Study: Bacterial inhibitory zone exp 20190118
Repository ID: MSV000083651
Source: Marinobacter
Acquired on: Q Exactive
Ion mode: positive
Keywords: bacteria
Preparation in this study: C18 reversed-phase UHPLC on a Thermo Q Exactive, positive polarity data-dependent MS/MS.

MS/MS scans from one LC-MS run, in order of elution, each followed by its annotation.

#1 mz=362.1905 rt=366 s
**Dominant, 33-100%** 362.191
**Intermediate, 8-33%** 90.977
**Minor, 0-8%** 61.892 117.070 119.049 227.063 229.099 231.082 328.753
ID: Not annotated.

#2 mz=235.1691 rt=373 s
**Dominant, 33-100%** 235.169 [C15H23O2+ (precursor)]
**Intermediate, 8-33%** 57.070 [C4H9+ (loss of C11H14O2)] 100.076 179.106 [C11H15O2+ (loss of C4H8)]
**Minor, 0-8%** 72.044 81.070 [C6H9+ (loss of C9H14O2)] 84.960 91.054 [C7H7+ (loss of C8H16O2)] 95.085 [C7H11+ (loss of C8H12O2)] 105.070 [C8H9+ (loss of C7H14O2)] 115.055 [C9H7+ (loss of C6H16O2)] 116.152 121.101 [C9H13+ (loss of C6H10O2)] 141.973 143.049 143.085 153.164 [C11H21+ (loss of C4H2O2)] 193.101 207.117 217.100 220.125 230.955
ID: Composition C15H23O2+; not identified further. Estimated probability 0.99.
Structure candidates for C15H22O2 [M+H]+, most likely first: Petasol, C=C(C)C1CC2(C)C(=CC1=O)CCC(O)C2C 0.11; not listed 0.89

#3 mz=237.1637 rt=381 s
**Dominant, 33-100%** 195.117 [C15H15+ (loss of C3H6)] 237.164 [C18H21+ (precursor)]
**Intermediate, 8-33%** 194.109 [C15H14+•]
**Minor, 0-8%** 69.070 [C5H9+ (loss of C13H12)] 81.070 [C6H9+ (loss of C12H12)] 93.069 [C7H9+ (loss of C11H12)] 95.085 [C7H11+ (loss of C11H10)] 112.060 116.912 125.080 153.071 [C12H9+ (loss of C6H12)] 167.086 [C13H11+ (loss of C5H10)] 179.068 209.133 [C16H17+ (loss of C2H4)]
ID: Ion formula probably C18H21+. Estimated probability 0.83.

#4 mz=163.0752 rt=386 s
**Dominant, 33-100%** 105.033 [C7H5O+ (loss of C3H6O)] 113.964
**Intermediate, 8-33%** 72.937 131.974 163.075 [C10H11O2+ (precursor)]
**Minor, 0-8%** 53.058 54.015 66.035 67.931 90.948 91.868 93.070 100.024 106.037 107.085
ID: Composition C10H11O2+; not identified further. Estimated probability 0.92.
Structure candidates, most likely first: Benzoylacetone, CC(=O)CC(=O)c1ccccc1 as [M+H]+ 0.30; Allyl benzoate, C=CCOC(=O)c1ccccc1 as [M+H]+ 0.06; 2-hydroxypropyl benzoate, CC(O)COC(=O)c1ccccc1 as [M+H-H2O]+ 0.05; 3-hydroxypropyl benzoate, O=C(OCCCO)c1ccccc1 as [M+H-H2O]+ 0.03; not listed 0.56

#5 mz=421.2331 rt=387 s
**Dominant, 33-100%** 146.982 [C2H5NaO4P+] 321.144 [C12H27NaO6P+ (loss of C6H12O)] 421.232 [C18H39NaO7P+ (precursor)]
**Intermediate, 8-33%** 203.044 [C6H13NaO4P+] 221.054 [C6H15NaO5P+]
**Minor, 0-8%** 66.952 90.977 91.865 108.876 341.267 [C18H38NaO4+ (loss of HPO3)] 373.147
ID: Likely formula C18H39O7P ([M+Na]+, ion C18H39NaO7P+). Estimated probability 0.99.
Structure candidates for C18H39O7P [M+Na]+, most likely first: Tri(butoxyethyl)phosphate, CCCCOCCOP(=O)(OCCOCCCC)OCCOCCCC 0.17; not listed 0.83

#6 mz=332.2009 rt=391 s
**Dominant, 33-100%** 250.123 [C17H16NO+ (loss of C6H10)] 332.201 [C23H26NO+ (precursor)]
**Intermediate, 8-33%** 91.055 [C7H7+] 134.059 [C8H8NO+ (loss of C15H18)] 205.101 [C16H13+ (loss of C7H13NO)] 215.086 [C17H11+ (loss of C6H15NO)] 233.095 [C17H13O+ (loss of C6H13N)] 251.126
**Minor, 0-8%** 63.082 83.085 [C6H11+] 105.001 173.939 190.810
ID: Composition C23H26NO+; not identified further. Estimated probability 0.99.

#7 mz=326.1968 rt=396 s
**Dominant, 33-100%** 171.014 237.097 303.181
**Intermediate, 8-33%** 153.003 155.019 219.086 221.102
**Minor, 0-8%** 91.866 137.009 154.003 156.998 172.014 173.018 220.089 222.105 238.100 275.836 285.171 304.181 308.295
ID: No annotation.

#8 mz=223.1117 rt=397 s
**Dominant, 33-100%** 103.054 [C8H7+ (loss of C8H8O)] 117.070 [C9H9+ (loss of C7H6O)] 145.065 [C10H9O+ (loss of C6H6)] 223.112 [C16H15O+ (precursor)]
**Intermediate, 8-33%** 91.054 [C7H7+ (loss of C9H8O)] 115.054 [C9H7+ (loss of C7H8O)] 149.023 194.073 195.118 [C15H15+ (loss of CO)]
**Minor, 0-8%** 52.946 56.965 91.865 146.068 165.070 [C13H9+ (loss of C3H6O)] 167.086 [C13H11+ (loss of C3H4O)] 180.094 181.066 [C13H9O+ (loss of C3H6)] 195.080 [C14H11O+ (loss of C2H4)] 208.088
ID: Composition C16H15O+; not identified further. Estimated probability 0.99.
